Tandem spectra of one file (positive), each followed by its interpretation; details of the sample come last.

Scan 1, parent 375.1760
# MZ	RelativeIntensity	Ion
82.0653	135	C5H8N+
83.0493	177	C5H7O+
84.0446	132	C4H6NO+
99.0442	264	C5H7O2+
100.0758	182	C5H10NO+
110.0602	420	C6H8NO+
111.0441	89	C6H7O2+
127.0391	562	C6H7O3+
128.0708	659	C6H10NO2+
146.0813	999	C6H12NO3+
170.0816	216	C8H12NO3+
178.1078	180	C7H16NO4+
198.0762	238	C9H12NO4+
294.1017	71
322.0984	83
325.1400	503	C15H21N2O6+ loss of CH6O2
340.1074	132
357.1674	96
Call: Likely formula C16H26N2O8 ([M+H]+, ion C16H27N2O8+). Retention time: 2.4 min.

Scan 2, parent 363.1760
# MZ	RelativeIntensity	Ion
110.0602	84	C6H8NO+
134.0602	128	C8H8NO+
135.0441	841	C8H7O2+
152.0704	75	C8H10NO2+
153.0549	67	C8H9O3+
167.0703	103	C9H11O3+
176.0706	104	C10H10NO2+
193.0984	71
194.0812	266	C10H12NO3+
195.0653	999	C10H11O4+
235.1085	147	C12H15N2O3+
236.0917	128	C12H14NO4+
253.1187	88	C12H17N2O4+
254.1026	438	C12H16NO5+
295.1293	211	C14H19N2O5+ loss of CH8O3
313.1400	244	C14H21N2O6+ loss of CH6O2
331.1544	119
345.1461	148
Call: Likely formula C15H26N2O8 ([M+H]+, ion C15H27N2O8+). Class: Organooxygen compounds. Retention time: 2.4 min.
Ranked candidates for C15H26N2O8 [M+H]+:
  COC(=O)C1(OC)CC(O)C(NC(C)=O)C(C(NC(C)=O)C(C)O)O1 (in silico) 14%
  other 86%

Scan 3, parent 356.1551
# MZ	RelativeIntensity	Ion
85.0286	675	C4H5O2+
87.0442	364	C4H7O2+
99.0442	436	C5H7O2+
101.0598	273	C5H9O2+
111.0441	482	C6H7O2+
113.0234	487	C5H5O3+
127.0391	958	C6H7O3+
143.0705	243	C7H11O3+
145.0497	856	C6H9O4+
155.0341	514	C7H7O4+
169.0497	811	C8H9O4+
179.0340	440	C9H7O4+
229.0700	250	C10H13O6+
239.0552	999	C11H11O6+
253.0710	558	C12H13O6+
257.0647	334
289.0922	336	C12H17O8+ loss of CH9NO2
339.1142	264
Call: Likely formula C13H22O10 ([M+NH4]+, ion C13H26NO10+). Retention time: 2.4 min.

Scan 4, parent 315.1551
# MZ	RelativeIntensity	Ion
83.0494	502	C5H7O+
95.0493	319	C6H7O+
107.0495	294	C7H7O+
110.0602	451	C6H8NO+
111.0441	354	C6H7O2+
114.0914	475	C6H12NO+
126.0552	287	C6H8NO2+
140.0710	345	C7H10NO2+
152.0707	461	C8H10NO2+
166.0865	409	C9H12NO2+
167.0704	999	C9H11O3+
184.0969	278	C9H14NO3+
224.0917	341	C11H14NO4+ loss of C3H9NO2
280.1204	501
283.1297	282	C13H19N2O5+ loss of CH4O
297.1456	474	C14H21N2O5+ loss of H2O
298.0934	386
298.1302	886
Call: Composition C14H23N2O6+; not identified further. Retention time: 2.7 min.

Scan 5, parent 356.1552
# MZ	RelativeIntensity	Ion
85.0285	186	C4H5O2+
87.0442	149	C4H7O2+
99.0441	208	C5H7O2+
111.0442	217	C6H7O2+
113.0234	347	C5H5O3+
127.0391	267	C6H7O3+
130.1592	999
151.0391	123	C8H7O3+
155.0340	264	C7H7O4+
169.0497	298	C8H9O4+
179.0340	364	C9H7O4+
197.0446	130
225.0397	146	C10H9O6+
229.0694	123
239.0552	974	C11H11O6+
257.0652	323	C11H13O7+ loss of C2H13NO3
271.0817	169	C12H15O7+ loss of CH11NO3
339.1121	145
Call: Composition C13H26NO10+; not identified further. Retention time: 2.8 min.

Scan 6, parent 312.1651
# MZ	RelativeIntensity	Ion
87.0442	197	C4H7O2+
93.0336	205	C6H5O+
111.0441	317	C6H7O2+
121.0284	224	C7H5O2+
127.0391	757	C6H7O3+
139.0391	564	C7H7O3+
153.0547	383	C8H9O3+
169.0497	184	C8H9O4+
171.0654	427	C8H11O4+
181.0496	362	C9H9O4+
183.0655	212	C9H11O4+
195.0653	255	C10H11O4+
213.0758	999	C10H13O5+ loss of C2H13NO3
231.0858	557	C10H15O6+ loss of C2H11NO2
245.1023	433	C11H17O6+ loss of CH9NO2
294.0975	249
294.1341	239
295.1251	227
Call: Likely formula C12H22O8 ([M+NH4]+, ion C12H26NO8+). Retention time: 3.1 min.

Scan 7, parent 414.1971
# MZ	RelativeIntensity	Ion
75.0444	67	C3H7O2+
83.0494	98	C5H7O+
85.0286	77	C4H5O2+
87.0442	66	C4H7O2+
99.0441	238	C5H7O2+
111.0441	189	C6H7O2+
125.0598	84	C7H9O2+
127.0391	223	C6H7O3+
141.0548	121	C7H9O3+
145.0497	96	C6H9O4+
155.0340	378	C7H7O4+
169.0497	999	C8H9O4+
173.0447	136	C7H9O5+
187.0603	232	C8H11O5+
201.0755	86	C9H13O5+
361.1285	76
379.1023	92
379.1404	81
Call: Likely formula C16H28O11 ([M+NH4]+, ion C16H32NO11+). Class: Organooxygen compounds. Retention time: 3.1 min.

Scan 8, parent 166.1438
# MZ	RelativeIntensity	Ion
99.0804	41	C6H11O+ loss of CH9NO2
105.0699	33
117.0911	996	C6H13O2+ loss of CH7NO
131.1068	602	C7H15O2+ loss of H2O + NH3
138.0914	41
148.0758	67
149.1174	999	C7H17O3+ loss of NH3
Call: Likely formula C7H16O3 ([M+NH4]+, ion C7H20NO3+). Retention time: 3.2 min.

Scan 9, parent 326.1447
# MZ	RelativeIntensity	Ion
75.0443	349	C3H7O2+
111.0441	124	C6H7O2+
127.0391	265	C6H7O3+
139.0391	277	C7H7O3+
155.0340	659	C7H7O4+
167.0341	430	C8H7O4+
169.0497	138	C8H9O4+
171.0654	217	C8H11O4+
185.0446	459
195.0289	265	C9H7O5+
199.0601	385	C9H11O5+
227.0551	268	C10H11O6+ loss of C2H13NO3
245.0656	999	C10H13O7+ loss of C2H11NO2
259.0815	696	C11H15O7+ loss of CH9NO2
291.1243	105
308.1130	169
308.1496	129
309.1393	224
Call: Likely formula C12H20O9 ([M+NH4]+, ion C12H24NO9+). Retention time: 3.5 min.

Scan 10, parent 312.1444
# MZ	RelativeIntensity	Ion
75.0443	215	C3H7O2+
87.0442	240	C4H7O2+
99.0441	268	C5H7O2+
111.0441	194	C6H7O2+
117.0911	214	C6H13O2+
127.0391	637	C6H7O3+
135.1017	175	C6H15O3+
149.1174	804	C7H17O3+
213.0753	216	C10H13O5+ loss of C5H9NO
234.1118	175	C13H16NO3+ loss of C2H6O3
262.1077	172	C14H16NO4+ loss of CH6O2
266.1390	265	C14H20NO4+ loss of CH2O2
277.1083	185	C15H17O5+ loss of H2O + NH3
280.1193	228
294.0979	336
294.1344	393	C15H20NO5+ loss of H2O
295.1228	273
312.1456	999	precursor
Call: Likely formula C15H21NO6 ([M+H]+, ion C15H22NO6+). Retention time: 3.7 min.

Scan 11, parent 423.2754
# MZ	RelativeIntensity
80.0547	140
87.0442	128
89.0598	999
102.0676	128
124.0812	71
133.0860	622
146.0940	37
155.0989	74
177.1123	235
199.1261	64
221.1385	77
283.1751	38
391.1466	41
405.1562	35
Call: No confident match or formula. Retention time: 5.2 min.

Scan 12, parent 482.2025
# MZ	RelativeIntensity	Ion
87.0442	222	C4H7O2+
89.0599	999	C4H9O2+
133.0861	579	C6H13O3+
299.1280	203	C18H19O4+
327.1226	215
341.1389	291	C20H21O5+
369.1328	288	C21H21O6+
387.1419	303
401.1590	240	C22H25O7+ loss of CH7NO3
401.1979	214
415.1340	277
419.1701	291	C22H27O8+ loss of CH5NO2
429.1423	248
429.2015	250
433.1471	291
447.1559	546
447.2088	260
465.1706	348
Call: Likely formula C23H28O10 ([M+NH4]+, ion C23H32NO10+). Retention time: 6.2 min.

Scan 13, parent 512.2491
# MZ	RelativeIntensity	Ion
91.0542	439	C7H7+
95.0493	363	C6H7O+
99.0441	421	C5H7O2+
107.0856	354	C8H11+
109.0649	412	C7H9O+
177.0913	410	C11H13O2+
192.1384	999	C12H18NO+
325.1435	390
339.1597	363
357.1707	377
367.1543	366	C22H23O5+
385.1664	548
399.1830	460
417.1984	416	C19H31NO9+•
445.1884	647
463.1539	364
463.2089	508
477.2159	561
Call: Composition C25H38NO10+; not identified further. Retention time: 8.0 min.

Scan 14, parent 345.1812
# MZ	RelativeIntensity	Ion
86.0966	109	C5H12N+
107.0492	51	C7H7O+
135.0806	999	C9H11O+
146.1178	40	C7H16NO2+
161.0962	31
173.0963	78	C12H13O+
234.1128	486	C13H16NO3+
Call: Composition C19H25N2O4+; not identified further. Retention time: 8.2 min.

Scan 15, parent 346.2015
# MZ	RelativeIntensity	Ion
81.0701	45	C6H9+
95.0856	55	C7H11+
109.1013	98	C8H13+
121.1013	47	C9H13+
195.1171	40
209.1331	40	C16H17+
219.1759	39
223.1121	440
237.1282	82	C17H17O+
247.1703	38
251.2011	60
255.1383	43	C17H19O2+ loss of C3H9NO2
265.1226	999	C18H17O2+ loss of C2H11NO2
265.1800	72	C16H25O3+ loss of C4H3NO
269.1541	91	C18H21O2+ loss of C2H7NO2
283.1903	42
297.1490	626	C19H21O3+ loss of CH7NO
305.1933	111
Call: Likely formula C20H24O4 ([M+NH4]+, ion C20H28NO4+). Retention time: 10.4 min.

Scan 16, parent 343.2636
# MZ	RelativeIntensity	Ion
105.0335	151	C7H5O+
129.0546	121
137.0961	37
163.0754	199	C10H11O2+
175.0755	65	C11H11O2+
231.1381	999	C15H19O2+
241.1224	137
287.2007	46	C19H27O2+ loss of C4H8
311.1643	135
343.2633	761	precursor
Call: Composition C23H35O2+; not identified further. Retention time: 10.6 min.

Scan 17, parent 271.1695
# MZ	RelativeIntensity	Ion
77.0058	338
81.0700	607	C6H9+
83.0856	472	C6H11+
91.0212	152
95.0855	868	C7H11+
97.1012	414	C7H13+
105.0371	111
109.1012	718	C8H13+
111.1168	273	C8H15+
119.0526	122
123.1168	426	C9H15+
133.0683	182
133.1012	999	C10H13+
137.1325	250	C10H17+
147.0838	175
151.1482	162	C11H19+
165.1638	120
221.2265	218
Call: Composition C18H23O2+; not identified further. Retention time: 10.6 min.

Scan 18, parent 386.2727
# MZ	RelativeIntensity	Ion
81.0701	731	C6H9+
83.0857	366	C6H11+
93.0700	209	C7H9+
95.0856	819	C7H11+
97.1013	326	C7H13+
107.0856	211	C8H11+
109.1013	611	C8H13+
119.0857	208	C9H11+
121.1012	306	C9H13+
123.1169	376	C9H15+
133.1013	355	C10H13+
135.1168	214	C10H15+
147.1170	277	C11H15+
149.1326	219	C11H17+
161.1326	240	C12H17+
245.2266	829	C18H29+
263.2372	999	C18H31O+
280.2638	806	C18H34NO+
Call: Formula only (level 4): C21H39NO3S, [M+H]+. Retention time: 10.9 min.

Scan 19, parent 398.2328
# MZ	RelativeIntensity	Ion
81.0702	137	C6H9+
87.0442	169	C4H7O2+
89.0598	102
91.0543	530	C7H7+
95.0855	286	C7H11+
107.0854	141	C8H11+
109.1013	224	C8H13+
119.0856	147	C9H11+
121.1013	198	C9H13+
123.1167	111	C9H15+
133.1013	141	C10H13+
157.1222	142	C9H17O2+
163.1483	168	C12H19+
338.2133	169
354.2433	382	C23H32NO2+ loss of CO2
380.2219	335	C24H30NO3+ loss of H2O
381.2421	136
398.2330	999	precursor
Call: Composition C24H32NO4+; not identified further. Retention time: 11.0 min.

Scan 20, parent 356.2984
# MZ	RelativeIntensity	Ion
81.0701	870	C6H9+
83.0858	495	C6H11+
93.0699	222	C7H9+
95.0856	999	C7H11+
97.1013	423	C7H13+
109.1014	599	C8H13+
119.0855	209	C9H11+
121.1012	347	C9H13+
123.1169	337	C9H15+
133.1014	311	C10H13+
135.1169	248	C10H15+
147.1168	262	C11H15+
161.1328	245	C12H17+
273.2580	613	C20H33+ loss of CH9NOS
291.2686	899	C20H35O+ loss of CH7NS
308.2953	666	C20H38NO+ loss of CH4S
339.2718	274	C21H39OS+ loss of NH3
356.2958	361	precursor
Call: Formula C21H41NOS ([M+H]+), rings plus double bonds: 2. No structure assigned. Retention time: 11.5 min.

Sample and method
Source given for the study: environmental samples
MS platform: Q Exactive
Study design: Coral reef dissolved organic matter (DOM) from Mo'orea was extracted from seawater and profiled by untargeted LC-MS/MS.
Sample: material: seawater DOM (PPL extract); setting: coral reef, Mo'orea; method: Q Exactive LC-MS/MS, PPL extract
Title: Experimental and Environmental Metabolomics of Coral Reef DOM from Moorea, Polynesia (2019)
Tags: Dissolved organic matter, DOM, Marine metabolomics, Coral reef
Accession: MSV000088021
